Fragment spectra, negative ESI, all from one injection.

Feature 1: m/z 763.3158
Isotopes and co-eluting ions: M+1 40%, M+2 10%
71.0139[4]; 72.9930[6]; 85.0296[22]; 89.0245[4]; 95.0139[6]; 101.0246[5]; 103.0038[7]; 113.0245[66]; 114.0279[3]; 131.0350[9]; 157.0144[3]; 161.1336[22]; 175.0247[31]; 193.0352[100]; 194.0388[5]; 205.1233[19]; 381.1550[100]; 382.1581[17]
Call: The ion is C38H51O16-. Class: Organooxygen compounds. This ion alone may not settle the call. Confidence 0.91. Retention time: 7.2 min. Energy setting: 15.
Assigned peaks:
- 381.1550 C19H25O8-
- 205.1233 C13H17O2-
- 193.0352 C6H9O7-
- 175.0247 C6H7O6-
- 161.1336 C12H17-
- 131.0350 C5H7O4-
- 113.0245 C5H5O3-
- 103.0038 C3H3O4-
- 101.0246 C4H5O3-
- 95.0139 C5H3O2-
- 89.0245 C3H5O3-
- 85.0296 C4H5O2-
- 72.9930 C2HO3-

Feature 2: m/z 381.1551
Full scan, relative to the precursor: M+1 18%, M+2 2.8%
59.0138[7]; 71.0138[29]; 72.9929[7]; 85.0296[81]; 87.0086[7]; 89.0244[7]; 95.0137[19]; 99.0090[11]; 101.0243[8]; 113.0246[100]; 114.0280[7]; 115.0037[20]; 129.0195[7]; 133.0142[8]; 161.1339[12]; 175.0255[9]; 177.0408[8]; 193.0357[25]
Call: Ion C19H25O8-, likely [M-H]- of C19H26O8; structure open. Class: Organooxygen compounds. Confidence 0.99. Retention time: 7.2 min. Energy setting: 15.
Assigned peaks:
- 193.0357 C6H9O7-
- 177.0408 C6H9O6-
- 175.0255 C6H7O6-
- 161.1339 C12H17-
- 133.0142 C4H5O5-
- 129.0195 C5H5O4-
- 115.0037 C4H3O4-
- 113.0246 C5H5O3-
- 101.0243 C4H5O3-
- 99.0090 C4H3O3-
- 95.0137 C5H3O2-
- 89.0244 C3H5O3-
- 87.0086 C3H3O3-
- 85.0296 C4H5O2-
- 72.9929 C2HO3-
- 71.0138 C3H3O2-
- 59.0138 C2H3O2-
Chance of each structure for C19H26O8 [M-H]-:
- CC(C)Cc1ccc(C(C)C(=O)OC2OC(C(=O)O)C(O)C(O)C2O)cc1 (0.50)
- something else (0.50)

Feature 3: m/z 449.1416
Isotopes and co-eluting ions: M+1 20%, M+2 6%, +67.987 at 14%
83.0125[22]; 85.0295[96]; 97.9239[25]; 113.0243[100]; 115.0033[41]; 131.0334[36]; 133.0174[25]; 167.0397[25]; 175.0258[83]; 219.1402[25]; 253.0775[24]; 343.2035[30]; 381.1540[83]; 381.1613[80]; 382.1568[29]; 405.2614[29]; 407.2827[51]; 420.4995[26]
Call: Ion C20H26NaO10-, likely [M-H+HCOONa]- of C19H26O8; structure open. Class: Organooxygen compounds. This ion alone may not settle the call. Confidence 0.90. Retention time: 7.4 min. Energy setting: 15.
Assigned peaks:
- 219.1402 C14H19O2-
- 175.0258 C6H7O6-
- 131.0334 C3H8NaO4-
- 115.0033 C4H3O4-
- 113.0243 C5H5O3-
- 85.0295 C4H5O2-

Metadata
Instrument: Waters SYNAPT G2-S
